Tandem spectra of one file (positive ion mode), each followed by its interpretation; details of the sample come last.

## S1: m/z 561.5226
(561.5228 1506) <C37H69O3+ precursor>
(543.5123 735) <C37H67O2+ (H2O lost)>
(305.2809 628)
(279.2675 10000) <C19H35O+>
(265.2598 440)
(264.2681 811)
(247.2435 454)
(165.1615 408)
(161.1311 415)
(151.1476 522) <C11H19+>
(149.1322 1810) <C11H17+>
(147.1167 606) <C11H15+>
(137.1325 635) <C10H17+>
(135.1166 3682) <C10H15+>
(133.1011 713) <C10H13+>
(125.0949 487) <C8H13O+>
(123.1164 2568) <C9H15+>
(121.1010 5420) <C9H13+>
(119.0849 829) <C9H11+>
(111.1165 1381) <C8H15+>
(111.0803 555) <C7H11O+>
(109.1010 5308) <C8H13+>
(107.0854 3347) <C8H11+>
(105.0698 443) <C8H9+>
(97.1010 3621) <C7H13+>
(97.0647 3469) <C6H9O+>
(95.0854 8882) <C7H11+>
(93.0697 3672) <C7H9+>
(91.0540 871) <C7H7+>
What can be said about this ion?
Best ion formula, uncertain: C37H69O3+. Confidence 0.87. RT = 58.8 min

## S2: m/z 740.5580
(391.3203 761) <C25H43O3+>
(377.3046 10000) <C24H41O3+>
(364.2605 2267)
(363.2893 638) <C23H39O3+>
(351.2888 1039) <C22H39O3+>
(266.2839 4678) <C18H36N+>
(252.2677 419) <C17H34N+>
(173.1319 585) <C13H17+>
(159.1166 556) <C12H15+>
(149.1323 906) <C11H17+>
(147.1167 494) <C11H15+>
(145.1011 719) <C11H13+>
(135.1165 1582) <C10H15+>
(133.1010 938) <C10H13+>
(131.0852 777) <C10H11+>
(123.1168 744) <C9H15+>
(121.1010 2251) <C9H13+>
(119.0854 945) <C9H11+>
(109.1011 2515) <C8H13+>
(107.0855 2063) <C8H11+>
(105.0699 929) <C8H9+>
(97.1011 798) <C7H13+>
(95.0854 4236) <C7H11+>
(93.0698 2725) <C7H9+>
(91.0542 1187) <C7H7+>
Identity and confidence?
The ion is C42H79NO7P+. Confidence 0.99. RT = 59.4 min

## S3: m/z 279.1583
(149.0230 10000) <C8H5O3+>
Best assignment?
Likely formula C16H22O4 ([M+H]+, ion C16H23O4+). Confidence 0.98. RT = 59.6 min.
Ranked candidates for C16H22O4 [M+H]+: Dibutyl phthalate, CCCCOC(=O)c1ccccc1C(=O)OCCCC, p=30%; Octyl hydrogen phthalate, CCCCCCCCOC(=O)c1ccccc1C(=O)O, p=5%; Diisobutyl phthalate, CC(C)COC(=O)c1ccccc1C(=O)OCC(C)C, p=4%; none of these, p=61%

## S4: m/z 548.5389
(282.2789 1879) <C18H36NO+>
(264.2683 10000) <C18H34N+>
(252.2683 1362) <C17H34N+>
Identity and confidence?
Cer 18:1;O2/18:0, C36H71NO3, [M+H-H2O]+; ceramide by its class-specific fragments. RT = 59.8 min

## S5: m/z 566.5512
(549.5798 633)
(548.5764 4129)
(338.3405 479) <C22H44NO+>
(311.3117 519)
(310.3099 9692) <C20H40NO+>
(300.3252 1113) <C19H42NO+>
(297.3336 863)
(296.3306 10000) <C20H42N+>
(296.2958 960) <C19H38NO+>
(282.2791 682) <C18H36NO+>
(268.2984 416) <C18H38N+>
(264.2678 2563) <C18H34N+>
Annotation?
[M+H]+ of Cer 36:1;O2, C36H71NO3. Confidence 0.92. RT = 59.9 min

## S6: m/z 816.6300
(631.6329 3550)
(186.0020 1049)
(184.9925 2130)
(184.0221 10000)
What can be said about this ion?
Not annotated. RT = 60.0 min

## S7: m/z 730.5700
(589.5516 800) <C39H73O3+>
(551.3140 526)
(392.2823 856)
(391.2794 1282)
(390.2770 745)
(367.3106 5322)
(366.3075 6924)
(365.3030 4004) <C23H41O3+>
(364.2603 827) <C18H39NO4P+>
(341.2950 5859)
(340.2921 10000)
(339.2889 5781) <C21H39O3+>
(338.2760 1412)
(337.2725 592) <C21H37O3+>
(293.3003 829)
(292.2973 853)
(267.2876 550)
(266.2820 576) <C18H36N+>
(184.0729 5879) <C5H15NO4P+>
(139.1115 432) <C9H15O+>
(135.1172 500) <C10H15+>
(123.1162 543) <C9H15+>
(121.1008 993) <C9H13+>
(111.1166 660) <C8H15+>
(109.1012 1058) <C8H13+>
(97.1011 1542) <C7H13+>
(95.0854 2175) <C7H11+>
(93.0698 414) <C7H9+>
Which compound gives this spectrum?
Precursor ion composition C41H81NO7P+; no structure assigned. RT = 60.1 min

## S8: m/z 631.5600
(631.5641 6802) <C41H75O4+ precursor>
(293.2833 1859) <C20H37O+>
(283.2827 831)
(282.2787 1835)
(275.2727 659) <C20H35+>
(265.2701 4724)
(264.2681 7314)
(253.2709 473)
(252.2678 823)
(247.2416 1028) <C18H31+>
(177.1633 507) <C13H21+>
(165.1633 650) <C12H21+>
(163.1477 1122) <C12H19+>
(151.1480 837) <C11H19+>
(149.1323 2400) <C11H17+>
(137.1323 1161) <C10H17+>
(135.1166 4077) <C10H15+>
(125.1323 496) <C9H17+>
(123.1166 3123) <C9H15+>
(121.1010 4873) <C9H13+>
(113.0960 829) <C7H13O+>
(111.1167 2944) <C8H15+>
(111.0801 448) <C7H11O+>
(109.1011 6895) <C8H13+>
(107.0855 1925) <C8H11+>
(97.1011 5874) <C7H13+>
(97.0646 457) <C6H9O+>
(95.0854 10000) <C7H11+>
(93.0698 1909) <C7H9+>
Annotation?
Best ion formula, uncertain: C41H75O4+. RT = 60.2 min

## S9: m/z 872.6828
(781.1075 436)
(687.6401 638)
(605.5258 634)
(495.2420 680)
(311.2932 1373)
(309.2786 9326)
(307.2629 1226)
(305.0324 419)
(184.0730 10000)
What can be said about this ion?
Unknown. RT = 60.3 min

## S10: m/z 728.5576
(390.2758 1605) <C20H41NO4P+>
(365.3043 3879) <C23H41O3+>
(364.2603 636) <C18H39NO4P+>
(339.2888 10000) <C21H39O3+>
(337.2731 1420) <C21H37O3+>
(292.2993 637) <C20H38N+>
(135.1166 434) <C10H15+>
(121.1010 456) <C9H13+>
(109.1010 500) <C8H13+>
(97.1010 430) <C7H13+>
(95.0854 765) <C7H11+>
What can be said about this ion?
Likely formula C41H78NO7P ([M+H]+, ion C41H79NO7P+). Confidence 1.00. RT = 60.6 min

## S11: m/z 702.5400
(364.2603 1388) <C18H39NO4P+>
(339.2888 10000) <C21H39O3+>
(313.2730 1377) <C19H37O3+>
(311.2574 536) <C19H35O3+>
(266.2840 587) <C18H36N+>
Annotation?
Likely formula C39H76NO7P ([M+H]+, ion C39H77NO7P+). Class: Glycerophospholipids. Confidence 0.99. RT = 60.6 min

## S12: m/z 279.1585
(149.0230 10000) <C8H5O3+>
Identity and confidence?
Likely formula C16H22O4 ([M+H]+, ion C16H23O4+). Confidence 0.92. RT = 60.9 min.
Ranked candidates for C16H22O4 [M+H]+: Dibutyl phthalate, CCCCOC(=O)c1ccccc1C(=O)OCCCC, p=30%; Octyl hydrogen phthalate, CCCCCCCCOC(=O)c1ccccc1C(=O)O, p=5%; Diisobutyl phthalate, CC(C)COC(=O)c1ccccc1C(=O)OCC(C)C, p=4%; none of these, p=61%

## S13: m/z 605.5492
(605.5489 10000) <C39H73O4+ precursor>
(267.2678 695) <C18H35O+>
(265.2520 2067) <C18H33O+>
(249.2572 249) <C18H33+>
(247.2412 831) <C18H31+>
(165.1634 420) <C12H21+>
(163.1483 271) <C12H19+>
(153.1270 303) <C10H17O+>
(151.1479 442) <C11H19+>
(149.1322 707) <C11H17+>
(137.1323 756) <C10H17+>
(135.1166 1514) <C10H15+>
(125.1325 287) <C9H17+>
(123.1166 1420) <C9H15+>
(121.1010 1588) <C9H13+>
(111.1167 1323) <C8H15+>
(111.0807 189) <C7H11O+>
(109.1011 3025) <C8H13+>
(107.0854 404) <C8H11+>
(97.1011 2472) <C7H13+>
(95.0854 4329) <C7H11+>
(93.0697 455) <C7H9+>
Best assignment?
Likely formula C39H74O5 ([M+H-H2O]+, ion C39H73O4+). Confidence 0.95. RT = 60.9 min

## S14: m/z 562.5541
(282.2787 1710) <C18H36NO+>
(278.2840 2128) <C19H36N+>
(264.2682 10000) <C18H34N+>
(252.2682 1580) <C17H34N+>
(250.2525 2052) <C17H32N+>
(236.2369 518) <C16H30N+>
What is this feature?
[M+H-H2O]+ of Cer 18:1;O2/19:0, C37H73NO3 (rule-based lipid annotation). Double-bond positions are not determined. RT = 61.4 min

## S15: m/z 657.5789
(657.5804 10000) <C43H77O4+ precursor>
(319.2980 372) <C22H39O+>
(317.2833 889) <C22H37O+>
(299.2729 363) <C22H35+>
(267.2679 701) <C18H35O+>
(265.2523 534) <C18H33O+>
(191.1789 513) <C14H23+>
(177.1635 761) <C13H21+>
(175.1479 614) <C13H19+>
(173.1327 350) <C13H17+>
(165.1631 366) <C12H21+>
(163.1477 710) <C12H19+>
(161.1322 621) <C12H17+>
(151.1478 603) <C11H19+>
(149.1323 1185) <C11H17+>
(147.1166 766) <C11H15+>
(145.1008 773) <C11H13+>
(137.1323 1172) <C10H17+>
(135.1167 2947) <C10H15+>
(133.1010 1194) <C10H13+>
(131.0853 803) <C10H11+>
(123.1166 2563) <C9H15+>
(121.1011 3884) <C9H13+>
(119.0853 948) <C9H11+>
(117.0698 403) <C9H9+>
(111.1167 1450) <C8H15+>
(109.1011 5449) <C8H13+>
(107.0855 2708) <C8H11+>
(105.0699 1028) <C8H9+>
(97.1011 2925) <C7H13+>
(95.0855 8325) <C7H11+>
(93.0699 3225) <C7H9+>
(91.0542 966) <C7H7+>
Best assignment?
Likely formula C43H78O5 ([M+H-H2O]+, ion C43H77O4+). Class: Glycerolipids. Confidence 0.93. RT = 61.4 min

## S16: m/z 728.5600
(390.2760 1732)
(365.3044 1968) <C23H41O3+>
(339.2889 10000) <C21H39O3+>
(337.2736 478) <C21H37O3+>
Annotation?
Likely formula C41H78NO7P ([M+H]+, ion C41H79NO7P+). Confidence 0.96. RT = 61.6 min

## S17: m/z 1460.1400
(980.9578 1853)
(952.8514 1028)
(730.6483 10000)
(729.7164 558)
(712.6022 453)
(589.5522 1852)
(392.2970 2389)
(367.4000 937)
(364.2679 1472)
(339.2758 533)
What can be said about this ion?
Unassigned. RT = 61.6 min

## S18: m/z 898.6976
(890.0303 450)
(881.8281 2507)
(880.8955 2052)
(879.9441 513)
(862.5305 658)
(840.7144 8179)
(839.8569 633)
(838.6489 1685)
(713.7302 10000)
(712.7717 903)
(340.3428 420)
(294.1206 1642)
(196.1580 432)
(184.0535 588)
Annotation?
No annotation. RT = 61.8 min

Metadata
Species: Homo sapiens
MS platform: LTQ Orbitrap Velos
Study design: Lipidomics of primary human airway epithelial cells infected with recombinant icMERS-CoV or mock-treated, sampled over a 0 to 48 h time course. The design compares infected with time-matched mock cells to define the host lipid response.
Time: 0 h
Method: lipidomics, positive mode, LC-MS/MS, LTQ Orbitrap Velos
Treatment: icMERS-CoV infection
Material: primary human airway epithelial cells
Extract: MPLEx chloroform/methanol, lipid phase
Data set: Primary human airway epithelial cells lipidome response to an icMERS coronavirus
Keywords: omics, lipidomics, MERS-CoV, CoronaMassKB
